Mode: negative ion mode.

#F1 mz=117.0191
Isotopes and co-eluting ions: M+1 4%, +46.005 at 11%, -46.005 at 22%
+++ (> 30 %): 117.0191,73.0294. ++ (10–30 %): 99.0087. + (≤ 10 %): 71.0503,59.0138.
Composition C4H5O4-; not identified further. Confidence 1.00. It comes off at 2.1 min. Collision energy 30.
Fragment ions: m/z 59.0138 C2H3O2- (loss of C2H2O2); m/z 73.0294 C3H5O2- (loss of CO2); m/z 99.0087 C4H3O3- (loss of H2O); m/z 117.0191 C4H5O4- (precursor)

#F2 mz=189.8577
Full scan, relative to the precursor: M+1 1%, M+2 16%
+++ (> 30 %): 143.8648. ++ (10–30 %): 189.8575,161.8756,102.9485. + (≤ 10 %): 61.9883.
No confident match or formula. It comes off at 2.1 min. Collision energy 30.

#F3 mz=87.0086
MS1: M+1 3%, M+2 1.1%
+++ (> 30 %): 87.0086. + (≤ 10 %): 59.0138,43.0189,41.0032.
Composition C3H3O3-; not identified further. Confidence 1.00. It comes off at 2.1 min. Collision energy 30.
Fragment ions: m/z 41.0032 C2HO- (loss of CH2O2); m/z 43.0189 C2H3O- (loss of CO2); m/z 59.0138 C2H3O2- (loss of CO); m/z 87.0086 C3H3O3- (precursor)

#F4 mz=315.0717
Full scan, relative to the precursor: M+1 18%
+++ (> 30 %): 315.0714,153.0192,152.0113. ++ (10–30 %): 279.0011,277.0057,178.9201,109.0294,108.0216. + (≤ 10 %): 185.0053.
Ion C13H15O9-, likely [M-H]- of C13H16O9; structure open. Class: Organooxygen compounds. Confidence 0.98. It comes off at 2.1 min. Collision energy 30.
Fragment ions: m/z 108.0216 C6H4O2-•; m/z 109.0294 C6H5O2-; m/z 152.0113 C7H4O4-•; m/z 153.0192 C7H5O4-; m/z 315.0714 C13H15O9- (precursor)

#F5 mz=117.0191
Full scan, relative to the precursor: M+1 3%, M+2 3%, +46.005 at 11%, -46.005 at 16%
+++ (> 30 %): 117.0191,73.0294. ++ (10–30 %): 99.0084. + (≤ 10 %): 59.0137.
Composition C4H5O4-; not identified further. Confidence 1.00. It comes off at 2.1 min. Collision energy 30.
Fragment ions: m/z 59.0137 C2H3O2- (loss of C2H2O2); m/z 73.0294 C3H5O2- (loss of CO2); m/z 99.0084 C4H3O3- (loss of H2O); m/z 117.0191 C4H5O4- (precursor)

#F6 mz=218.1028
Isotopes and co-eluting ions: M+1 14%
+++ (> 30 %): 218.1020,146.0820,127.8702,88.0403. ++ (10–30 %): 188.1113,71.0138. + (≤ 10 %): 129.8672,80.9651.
Best structure, with high confidence: pantothenic acid, CC(C)(CO)C(O)C(=O)NCCC(=O)O (C9H17NO5, [M-H]-). Class: Organooxygen compounds. Confidence 0.93. It comes off at 2.1 min. Collision energy 30.
Ranked candidates for C9H17NO5 [M-H]-: pantothenic acid, CC(C)(CO)C(O)C(=O)NCCC(=O)O, p=0.93; other, p=0.07
Fragment ions: m/z 71.0138 C3H3O2-; m/z 88.0403 C3H6NO2-; m/z 146.0820 C6H12NO3- from *NC(=O)C(O)C(C)(C)CO; m/z 218.1020 C9H16NO5- (precursor)

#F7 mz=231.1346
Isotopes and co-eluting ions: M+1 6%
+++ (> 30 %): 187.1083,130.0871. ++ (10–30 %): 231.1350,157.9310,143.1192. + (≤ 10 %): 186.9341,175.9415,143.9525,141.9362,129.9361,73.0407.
Ion C10H19N2O4-, likely [M-H]- of C10H20N2O4; structure open. Class: Carboxylic acids and derivatives. Confidence 0.99. It comes off at 2.2 min. Collision energy 30.
Ranked candidates for C10H20N2O4 [M-H]-: Threonylleucine, CC(C)CC(NC(=O)C(N)C(C)O)C(=O)O, p=0.24; Thr-Ile, CCC(C)C(NC(=O)C(N)C(C)O)C(=O)O, p=0.13; other, p=0.63
Fragment ions: m/z 73.0407 C2H5N2O-; m/z 130.0871 C6H12NO2-; m/z 143.1192 C7H15N2O- (loss of C3H4O3); m/z 187.1083 C8H15N2O3- (loss of C2H4O); m/z 231.1350 C10H19N2O4- (precursor)

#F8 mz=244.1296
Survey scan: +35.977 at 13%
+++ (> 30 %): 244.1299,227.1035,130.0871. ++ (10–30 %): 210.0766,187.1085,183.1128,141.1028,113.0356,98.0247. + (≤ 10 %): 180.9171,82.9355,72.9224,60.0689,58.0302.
Composition C10H18N3O4-; not identified further. Class: Carboxylic acids and derivatives. Confidence 1.00. It comes off at 2.2 min. Collision energy 30.
Fragment ions: m/z 58.0302 C2H4NO-; m/z 98.0247 C4H4NO2-; m/z 113.0356 C4H5N2O2-; m/z 130.0871 C6H12NO2-; m/z 141.1028 C7H13N2O-; m/z 183.1128 C9H15N2O2- (loss of CH3NO2); m/z 187.1085 C8H15N2O3- (loss of C2H3NO); m/z 227.1035 C10H15N2O4- (loss of NH3); m/z 244.1299 C10H18N3O4- (precursor)

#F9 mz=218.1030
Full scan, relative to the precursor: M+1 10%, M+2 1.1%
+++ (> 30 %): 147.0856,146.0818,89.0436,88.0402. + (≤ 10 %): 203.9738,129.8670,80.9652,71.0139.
Ion C9H16NO5-, likely [M-H]- of C9H17NO5; structure open. Confidence 1.00. It comes off at 2.2 min. Collision energy 30.
Ranked candidates for C9H17NO5 [M-H]-: pantothenic acid, CC(C)(CO)C(O)C(=O)NCCC(=O)O, p=0.30; 3-[(3,5-dihydroxy-3-methylpentanoyl)amino]propanoic acid, CC(O)(CCO)CC(=O)NCCC(=O)O, p=0.05; 4-(2-carboxyethylamino)-3-hydroxy-2,2-dimethylbutanoic acid, CC(C)(C(=O)O)C(O)CNCCC(=O)O, p=0.03; other, p=0.62
Fragment ions: m/z 71.0139 C3H3O2-; m/z 88.0402 C3H6NO2-; m/z 146.0818 C6H12NO3- (loss of C3H4O2)

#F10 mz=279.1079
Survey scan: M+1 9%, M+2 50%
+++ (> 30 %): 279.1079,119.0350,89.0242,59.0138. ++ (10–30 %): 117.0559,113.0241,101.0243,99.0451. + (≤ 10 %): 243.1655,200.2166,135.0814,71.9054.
Ion C11H19O8-, likely [M-H]- of C11H20O8; structure open. Confidence 0.93. It comes off at 2.2 min. Collision energy 30.
Fragment ions: m/z 59.0138 C2H3O2-; m/z 89.0242 C3H5O3-; m/z 99.0451 C5H7O2-; m/z 101.0243 C4H5O3-; m/z 113.0241 C5H5O3-; m/z 117.0559 C5H9O3-; m/z 119.0350 C4H7O4-; m/z 135.0814 C9H11O-; m/z 279.1079 C11H19O8- (precursor)

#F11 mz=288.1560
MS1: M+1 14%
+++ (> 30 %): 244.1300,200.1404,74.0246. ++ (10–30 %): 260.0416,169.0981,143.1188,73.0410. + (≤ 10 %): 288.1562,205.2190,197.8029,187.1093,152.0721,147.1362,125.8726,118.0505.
Ion C12H22N3O5-, likely [M-H]- of C12H23N3O5; structure open. Confidence 0.99. It comes off at 2.2 min. Collision energy 30.
Ranked candidates for C12H23N3O5 [M-H]-: Gly-Ile-Thr, CCC(C)C(NC(=O)CN)C(=O)NC(C(=O)O)C(C)O, p=0.09; Leu-Gly-Thr, CC(C)CC(N)C(=O)NCC(=O)NC(C(=O)O)C(C)O, p=0.05; Gly-Leu-Thr, CC(C)CC(NC(=O)CN)C(=O)NC(C(=O)O)C(C)O, p=0.03; other, p=0.83
Fragment ions: m/z 73.0410 C2H5N2O-; m/z 74.0246 C2H4NO2-; m/z 118.0505 C4H8NO3-; m/z 143.1188 C7H15N2O-; m/z 152.0721 C8H10NO2-; m/z 169.0981 C8H13N2O2-; m/z 187.1093 C8H15N2O3-; m/z 200.1404 C9H18N3O2- (loss of C3H4O3); m/z 244.1300 C10H18N3O4- (loss of C2H4O); m/z 288.1562 C12H22N3O5- (precursor)

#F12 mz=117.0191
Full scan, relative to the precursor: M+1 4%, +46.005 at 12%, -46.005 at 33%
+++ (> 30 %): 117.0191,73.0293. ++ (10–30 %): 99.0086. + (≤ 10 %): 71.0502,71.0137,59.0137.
Composition C4H5O4-; not identified further. Confidence 1.00. It comes off at 2.2 min. Collision energy 30.
Fragment ions: m/z 59.0137 C2H3O2- (loss of C2H2O2); m/z 71.0137 C3H3O2- (loss of CH2O2); m/z 73.0293 C3H5O2- (loss of CO2); m/z 99.0086 C4H3O3- (loss of H2O); m/z 117.0191 C4H5O4- (precursor)

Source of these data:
Source: Mus musculus
MS platform: Thermo Orbitrap Exploris 120
Dose: 24 mg/kg
Time: 8 weeks
Extract: 80% methanol-water
Strain: C57BL/6J
Treatment: sodium fluoride (gavage)
Material: ileal contents
Data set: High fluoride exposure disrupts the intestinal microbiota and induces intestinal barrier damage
